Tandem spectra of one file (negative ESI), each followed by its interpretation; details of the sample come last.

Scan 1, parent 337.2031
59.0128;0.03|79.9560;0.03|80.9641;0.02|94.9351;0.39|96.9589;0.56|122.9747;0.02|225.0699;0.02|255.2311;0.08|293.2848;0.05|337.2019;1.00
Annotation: Ion C16H33O5S-, likely [M-H]- of C16H34O5S; structure open. Likely class: Organic sulfuric acids and derivatives.
Assigned peaks: m/z 337.2019 C16H33O5S- (precursor) | m/z 255.2311 C16H31O2- loss of H2O3S | m/z 96.9589 HO4S- | m/z 59.0128 C2H3O2-
Structure candidates for C16H34O5S [M-H]-, most likely first: 2-tetradecoxyethyl hydrogen sulfate, CCCCCCCCCCCCCCOCCOS(=O)(=O)O, p=0.43 | not listed, p=0.57

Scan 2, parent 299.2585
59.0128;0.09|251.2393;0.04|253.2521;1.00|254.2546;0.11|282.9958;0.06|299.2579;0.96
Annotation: The ion is C18H35O3-. Likely class: Fatty Acyls.
Assigned peaks: m/z 299.2579 C18H35O3- (precursor) | m/z 253.2521 C17H33O- loss of CH2O2 | m/z 59.0128 C2H3O2-

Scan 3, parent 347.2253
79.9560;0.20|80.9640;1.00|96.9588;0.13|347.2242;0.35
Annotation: Ion C18H35O4S-, likely [M-H]- of C18H36O4S; structure open. Likely class: Organic sulfonic acids and derivatives.
Assigned peaks: m/z 347.2242 C18H35O4S- (precursor) | m/z 96.9588 HO4S- | m/z 80.9640 HO3S-

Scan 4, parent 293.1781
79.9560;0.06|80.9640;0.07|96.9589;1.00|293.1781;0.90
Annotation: Ion C14H29O4S-, likely [M-H]- of C14H30O4S; structure open. Likely class: Organic sulfuric acids and derivatives.
Assigned peaks: m/z 293.1781 C14H29O4S- (precursor) | m/z 96.9589 HO4S- | m/z 80.9640 HO3S-
Structure candidates for C14H30O4S [M-H]-, most likely first: sodium-tetradecyl-sulfate, CCCCC(CC)CCC(CC(C)C)OS(=O)(=O)O, p=0.21 | Myristyl sulfate, CCCCCCCCCCCCCCOS(=O)(=O)O, p=0.05 | tetradecan-3-yl hydrogen sulfate, CCCCCCCCCCCC(CC)OS(=O)(=O)O, p=0.03 | not listed, p=0.71

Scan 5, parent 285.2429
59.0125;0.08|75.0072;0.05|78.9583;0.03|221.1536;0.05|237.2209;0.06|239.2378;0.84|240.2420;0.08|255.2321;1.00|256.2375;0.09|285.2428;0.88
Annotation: The ion is C17H33O3-.
Assigned peaks: m/z 285.2428 C17H33O3- (precursor) | m/z 255.2321 C16H31O2- loss of CH2O | m/z 237.2209 C16H29O- loss of CH4O2 | m/z 75.0072 C2H3O3- | m/z 59.0125 C2H3O2-

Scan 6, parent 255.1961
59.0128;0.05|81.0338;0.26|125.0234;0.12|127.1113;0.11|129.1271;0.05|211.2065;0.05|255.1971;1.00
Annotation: The ion is C15H27O3-.
Assigned peaks: m/z 129.1271 C8H17O- | m/z 127.1113 C8H15O- | m/z 81.0338 C5H5O- | m/z 59.0128 C2H3O2-

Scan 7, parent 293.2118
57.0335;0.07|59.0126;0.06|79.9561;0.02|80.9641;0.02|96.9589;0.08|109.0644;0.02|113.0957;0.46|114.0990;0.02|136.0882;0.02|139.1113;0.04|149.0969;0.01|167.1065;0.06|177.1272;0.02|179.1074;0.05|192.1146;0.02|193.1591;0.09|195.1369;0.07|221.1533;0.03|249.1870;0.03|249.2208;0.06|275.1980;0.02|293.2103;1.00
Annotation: C18H30O3, seen as [M-H]-: FA 18:3;O. Belongs to fatty acid. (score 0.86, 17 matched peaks).
Assigned peaks: m/z 293.2103 C18H29O3- (precursor) | m/z 275.1980 C18H27O2- loss of H2O | m/z 249.2208 C17H29O- loss of CO2 | m/z 221.1533 C14H21O2- loss of C4H8O | m/z 195.1369 C12H19O2- loss of C6H10O | m/z 193.1591 C13H21O- | m/z 177.1272 C12H17O- | m/z 167.1065 C10H15O2- | m/z 139.1113 C9H15O- | m/z 113.0957 C7H13O- | m/z 109.0644 C7H9O- | m/z 59.0126 C2H3O2- | m/z 57.0335 C3H5O-

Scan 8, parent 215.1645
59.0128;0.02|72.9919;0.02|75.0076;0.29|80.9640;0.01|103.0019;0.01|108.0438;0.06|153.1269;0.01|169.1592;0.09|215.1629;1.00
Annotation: The ion is C12H23O3-.
Assigned peaks: m/z 215.1629 C12H23O3- (precursor) | m/z 169.1592 C11H21O- loss of CH2O2 | m/z 153.1269 C10H17O- loss of C2H6O2 | m/z 75.0076 C2H3O3- | m/z 72.9919 C2HO3- | m/z 59.0128 C2H3O2-

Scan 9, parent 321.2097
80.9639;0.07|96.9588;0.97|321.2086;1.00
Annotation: Ion C16H33O4S-, likely [M-H]- of C16H34O4S; structure open.
Assigned peaks: m/z 321.2086 C16H33O4S- (precursor) | m/z 96.9588 HO4S- | m/z 80.9639 HO3S-

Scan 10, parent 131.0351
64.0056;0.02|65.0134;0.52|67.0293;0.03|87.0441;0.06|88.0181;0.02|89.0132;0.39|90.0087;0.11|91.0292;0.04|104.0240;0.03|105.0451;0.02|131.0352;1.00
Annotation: The ion is C6H3N4-. Likely class: Organonitrogen compounds.
Assigned peaks: m/z 91.0292 C5H3N2- loss of CN2 | m/z 90.0087 C4N3- loss of C2H3N | m/z 65.0134 C3HN2- loss of C3H2N2

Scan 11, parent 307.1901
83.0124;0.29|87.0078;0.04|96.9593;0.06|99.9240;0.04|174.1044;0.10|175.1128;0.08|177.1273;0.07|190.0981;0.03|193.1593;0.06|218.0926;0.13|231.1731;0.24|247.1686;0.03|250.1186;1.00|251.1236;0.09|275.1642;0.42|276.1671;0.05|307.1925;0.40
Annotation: Ion C18H27O4-, likely [M-H]- of C18H28O4; structure open.
Assigned peaks: m/z 275.1642 C17H23O3- loss of CH4O | m/z 250.1186 C14H18O4-• | m/z 231.1731 C16H23O- loss of C2H4O3 | m/z 218.0926 C13H14O3-• | m/z 177.1273 C12H17O- | m/z 83.0124 C4H3O2-

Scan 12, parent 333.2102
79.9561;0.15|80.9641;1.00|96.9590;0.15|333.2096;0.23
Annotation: Ion C17H33O4S-, likely [M-H]- of C17H34O4S; structure open.
Assigned peaks: m/z 333.2096 C17H33O4S- (precursor) | m/z 96.9590 HO4S- | m/z 80.9641 HO3S-

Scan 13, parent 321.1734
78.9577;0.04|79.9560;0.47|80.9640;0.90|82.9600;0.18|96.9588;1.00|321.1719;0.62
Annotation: Ion C15H29O5S-, likely [M-H]- of C15H30O5S; structure open.
Assigned peaks: m/z 321.1719 C15H29O5S- (precursor) | m/z 96.9588 HO4S- | m/z 80.9640 HO3S-

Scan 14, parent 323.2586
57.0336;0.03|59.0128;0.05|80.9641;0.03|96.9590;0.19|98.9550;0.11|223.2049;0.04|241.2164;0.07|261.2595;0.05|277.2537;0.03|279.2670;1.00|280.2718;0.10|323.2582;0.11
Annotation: The ion is C20H35O3-.
Assigned peaks: m/z 323.2582 C20H35O3- (precursor) | m/z 279.2670 C19H35O- loss of CO2 | m/z 241.2164 C15H29O2- loss of C5H6O | m/z 59.0128 C2H3O2-

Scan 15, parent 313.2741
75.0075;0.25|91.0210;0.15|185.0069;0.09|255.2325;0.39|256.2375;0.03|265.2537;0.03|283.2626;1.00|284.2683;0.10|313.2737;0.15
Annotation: The ion is C19H37O3-.
Assigned peaks: m/z 313.2737 C19H37O3- (precursor) | m/z 283.2626 C18H35O2- loss of CH2O | m/z 75.0075 C2H3O3-

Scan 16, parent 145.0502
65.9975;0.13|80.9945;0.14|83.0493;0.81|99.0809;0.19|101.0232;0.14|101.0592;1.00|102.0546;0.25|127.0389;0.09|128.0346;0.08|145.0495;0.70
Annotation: The ion is C6H9O4-. Likely class: Fatty Acyls.
Assigned peaks: m/z 145.0495 C6H9O4- (precursor) | m/z 127.0389 C6H7O3- loss of H2O | m/z 101.0592 C5H9O2- loss of CO2 | m/z 101.0232 C4H5O3- loss of C2H4O | m/z 83.0493 C5H7O- loss of CH2O3

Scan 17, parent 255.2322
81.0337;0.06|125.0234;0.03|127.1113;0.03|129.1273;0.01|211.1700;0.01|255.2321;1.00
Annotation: The ion is C16H31O2-.
Assigned peaks: m/z 255.2321 C16H31O2- (precursor) | m/z 129.1273 C8H17O- | m/z 127.1113 C8H15O- | m/z 81.0337 C5H5O-

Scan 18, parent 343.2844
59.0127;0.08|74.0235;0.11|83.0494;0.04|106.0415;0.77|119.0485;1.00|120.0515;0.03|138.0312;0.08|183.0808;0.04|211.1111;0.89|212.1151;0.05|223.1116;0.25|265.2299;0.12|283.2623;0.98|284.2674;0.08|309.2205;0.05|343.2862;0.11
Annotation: The ion is C20H39O4-.
Assigned peaks: m/z 283.2623 C18H35O2- loss of C2H4O2 | m/z 119.0485 C8H7O- | m/z 106.0415 C7H6O-• | m/z 59.0127 C2H3O2-

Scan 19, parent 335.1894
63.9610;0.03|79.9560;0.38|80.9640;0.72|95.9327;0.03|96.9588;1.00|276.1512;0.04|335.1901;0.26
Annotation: Ion C16H31O5S-, likely [M-H]- of C16H32O5S; structure open.
Assigned peaks: m/z 335.1901 C16H31O5S- (precursor) | m/z 96.9588 HO4S- | m/z 80.9640 HO3S-
Structure candidates for C16H32O5S [M-H]-, most likely first: 2-sulfohexadecanoic acid, CCCCCCCCCCCCCCC(C(=O)O)S(=O)(=O)O, p=0.13 | 3-sulfohexadecanoic acid, CCCCCCCCCCCCCC(CC(=O)O)S(=O)(=O)O, p=0.08 | 1-hydroxy-3-oxohexadecane-1-sulfonic acid, CCCCCCCCCCCCCC(=O)CC(O)S(=O)(=O)O, p=0.06 | 2-hydroxy-3-oxohexadecane-2-sulfonic acid, CCCCCCCCCCCCCC(=O)C(C)(O)S(=O)(=O)O, p=0.05 | not listed, p=0.68

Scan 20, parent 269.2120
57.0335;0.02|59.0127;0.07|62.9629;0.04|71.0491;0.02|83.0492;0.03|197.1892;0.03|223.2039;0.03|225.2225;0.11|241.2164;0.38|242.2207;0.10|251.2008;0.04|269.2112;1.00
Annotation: The ion is C16H29O3-. Likely class: Fatty Acyls.
Assigned peaks: m/z 269.2112 C16H29O3- (precursor) | m/z 251.2008 C16H27O2- loss of H2O | m/z 241.2164 C15H29O2- loss of CO | m/z 223.2039 C15H27O- loss of CH2O2 | m/z 197.1892 C13H25O- loss of C3H4O2 | m/z 83.0492 C5H7O- | m/z 71.0491 C4H7O- | m/z 59.0127 C2H3O2- | m/z 57.0335 C3H5O-

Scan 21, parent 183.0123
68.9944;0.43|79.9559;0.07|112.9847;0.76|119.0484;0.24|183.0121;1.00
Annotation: No confident match or formula.

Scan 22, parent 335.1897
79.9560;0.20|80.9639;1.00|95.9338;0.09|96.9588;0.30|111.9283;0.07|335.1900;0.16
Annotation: Ion C16H31O5S-, likely [M-H]- of C16H32O5S; structure open.
Assigned peaks: m/z 335.1900 C16H31O5S- (precursor) | m/z 96.9588 HO4S- | m/z 80.9639 HO3S-
Structure candidates for C16H32O5S [M-H]-, most likely first: 2-sulfohexadecanoic acid, CCCCCCCCCCCCCCC(C(=O)O)S(=O)(=O)O, p=0.13 | 3-sulfohexadecanoic acid, CCCCCCCCCCCCCC(CC(=O)O)S(=O)(=O)O, p=0.08 | 1-hydroxy-3-oxohexadecane-1-sulfonic acid, CCCCCCCCCCCCCC(=O)CC(O)S(=O)(=O)O, p=0.06 | 2-hydroxy-3-oxohexadecane-2-sulfonic acid, CCCCCCCCCCCCCC(=O)C(C)(O)S(=O)(=O)O, p=0.05 | not listed, p=0.68

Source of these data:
Organism listed for the study: Rattus norvegicus
Mass spectrometer: Thermo Q Exactive HF-X Orbitrap
Preparation in this study: Cells washed with PBS, quenched in methanol, extracted with methanol:water 4:1 by freeze-thaw, reconstituted in methanol:water 7:3. HSS T3 reversed-phase UPLC, Q Exactive HF-X, positive and negative ESI, full scan m/z 75-1000 with data-dependent MS2.
This injection: method: negative ion mode, reversed phase HSS T3; material: Rat H9C2 cell line; chromatography: Reversed phase; ACQUITY UPLC HSS T3 (100 x 2.1mm,1.8um)
Project: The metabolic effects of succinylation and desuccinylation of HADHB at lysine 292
